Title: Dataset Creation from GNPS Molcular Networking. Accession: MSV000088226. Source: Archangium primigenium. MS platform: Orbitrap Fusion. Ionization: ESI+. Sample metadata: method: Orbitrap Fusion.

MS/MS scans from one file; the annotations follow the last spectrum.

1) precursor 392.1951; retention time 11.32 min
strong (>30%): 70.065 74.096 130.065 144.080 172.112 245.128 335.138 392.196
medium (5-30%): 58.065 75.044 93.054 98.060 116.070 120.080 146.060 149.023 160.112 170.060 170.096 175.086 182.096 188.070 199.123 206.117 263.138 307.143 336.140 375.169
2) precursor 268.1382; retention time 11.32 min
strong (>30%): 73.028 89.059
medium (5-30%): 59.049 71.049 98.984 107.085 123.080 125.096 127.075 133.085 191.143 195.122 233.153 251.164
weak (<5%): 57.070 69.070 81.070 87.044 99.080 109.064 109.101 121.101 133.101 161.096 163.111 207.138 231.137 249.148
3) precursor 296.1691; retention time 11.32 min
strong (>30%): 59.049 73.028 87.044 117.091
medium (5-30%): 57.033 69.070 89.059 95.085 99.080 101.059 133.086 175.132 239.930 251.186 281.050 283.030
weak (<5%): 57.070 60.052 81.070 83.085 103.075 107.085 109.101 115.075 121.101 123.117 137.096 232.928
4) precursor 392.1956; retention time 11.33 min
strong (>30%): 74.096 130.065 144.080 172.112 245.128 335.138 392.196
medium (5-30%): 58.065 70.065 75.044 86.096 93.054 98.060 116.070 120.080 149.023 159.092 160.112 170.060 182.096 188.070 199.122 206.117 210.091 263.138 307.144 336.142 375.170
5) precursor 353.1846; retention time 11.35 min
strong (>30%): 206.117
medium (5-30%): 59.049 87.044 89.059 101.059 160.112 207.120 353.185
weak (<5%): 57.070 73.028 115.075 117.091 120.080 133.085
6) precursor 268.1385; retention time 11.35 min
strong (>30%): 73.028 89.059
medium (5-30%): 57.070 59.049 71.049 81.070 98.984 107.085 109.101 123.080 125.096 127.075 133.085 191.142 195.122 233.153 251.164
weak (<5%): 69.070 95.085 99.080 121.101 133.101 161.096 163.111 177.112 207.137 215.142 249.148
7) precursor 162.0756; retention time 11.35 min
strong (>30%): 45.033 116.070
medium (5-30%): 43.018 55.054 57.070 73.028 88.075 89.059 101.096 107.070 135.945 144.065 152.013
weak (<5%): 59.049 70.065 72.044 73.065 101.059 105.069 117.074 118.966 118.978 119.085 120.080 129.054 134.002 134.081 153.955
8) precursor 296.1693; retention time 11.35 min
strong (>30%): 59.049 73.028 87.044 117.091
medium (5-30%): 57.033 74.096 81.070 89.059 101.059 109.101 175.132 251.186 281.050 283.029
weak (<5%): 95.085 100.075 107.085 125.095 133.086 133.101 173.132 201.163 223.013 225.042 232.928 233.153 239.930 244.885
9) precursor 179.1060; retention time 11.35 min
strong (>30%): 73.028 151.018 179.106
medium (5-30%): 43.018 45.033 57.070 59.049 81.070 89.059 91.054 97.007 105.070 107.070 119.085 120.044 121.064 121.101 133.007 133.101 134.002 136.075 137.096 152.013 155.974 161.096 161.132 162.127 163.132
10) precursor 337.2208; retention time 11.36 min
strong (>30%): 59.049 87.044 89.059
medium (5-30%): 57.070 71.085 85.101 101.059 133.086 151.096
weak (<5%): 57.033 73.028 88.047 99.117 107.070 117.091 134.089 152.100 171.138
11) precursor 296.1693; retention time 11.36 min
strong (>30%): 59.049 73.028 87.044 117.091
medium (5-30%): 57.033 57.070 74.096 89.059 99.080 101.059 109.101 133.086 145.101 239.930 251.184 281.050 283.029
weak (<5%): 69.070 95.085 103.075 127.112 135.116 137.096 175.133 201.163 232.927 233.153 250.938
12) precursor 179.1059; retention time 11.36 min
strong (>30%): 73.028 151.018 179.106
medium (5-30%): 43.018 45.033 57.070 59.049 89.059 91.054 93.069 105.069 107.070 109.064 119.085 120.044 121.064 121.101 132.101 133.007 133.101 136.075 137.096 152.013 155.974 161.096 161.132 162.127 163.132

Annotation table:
1 (392.1951): C23H26N3O3+; most likely C23H25N3O3 as [M+H]+. No structure assigned.
2 (268.1382): Peaks explained: 195.122 C8H19O5+, 89.059 C4H9O2+, 73.028 C3H5O2+. C10H22NO7+; most likely C10H18O7 as [M+NH4]+. No structure assigned.
3 (296.1691): C12H26NO7+; most likely C12H22O7 as [M+NH4]+. No structure assigned.
4 (392.1956): Fragment formulas: 335.138 C20H19N2O3+, 245.128 C14H17N2O2+, 172.112 C12H14N+, 74.096 C4H12N+. C23H26N3O3+; most likely C23H25N3O3 as [M+H]+. No structure assigned.
5 (353.1846): Main product ions: 206.117 C12H16NO2+, 160.112 C11H14N+, 87.044 C4H7O2+, 59.049 C3H7O+. C21H25N2O3+; most likely C21H24N2O3 as [M+H]+. No structure assigned. Likely class: Carboxylic acids and derivatives.
6 (268.1385): Assigned ions: 195.122 C8H19O5+, 133.085 C6H13O3+, 89.059 C4H9O2+, 73.028 C3H5O2+. C10H22NO7+; most likely C10H18O7 as [M+NH4]+. No structure assigned.
7 (162.0756): Fragment formulas: 116.070 C5H10NO2+, 45.033 C2H5O+. Composition C6H12NO4+; not identified further. Likely class: Carboxylic acids and derivatives.
8 (296.1693): Main product ions: 117.091 C6H13O2+, 87.044 C4H7O2+, 73.028 C3H5O2+, 59.049 C3H7O+. C12H26NO7+; most likely C12H22O7 as [M+NH4]+. No structure assigned.
9 (179.1060): C11H15O2+; most likely C11H14O2 as [M+H]+. No structure assigned.
10 (337.2208): Main product ions: 89.059 C4H9O2+, 87.044 C4H7O2+, 59.049 C3H7O+. C16H33O7+; most likely C16H32O7 as [M+H]+. No structure assigned.
11 (296.1693): Fragments: 73.028 C3H5O2+, 59.049 C3H7O+. C12H26NO7+; most likely C12H22O7 as [M+NH4]+. No structure assigned.
12 (179.1059): Assigned ions: 133.101 C10H13+, 73.028 C3H5O2+, 59.049 C3H7O+, 45.033 C2H5O+. C11H15O2+; most likely C11H14O2 as [M+H]+. No structure assigned.
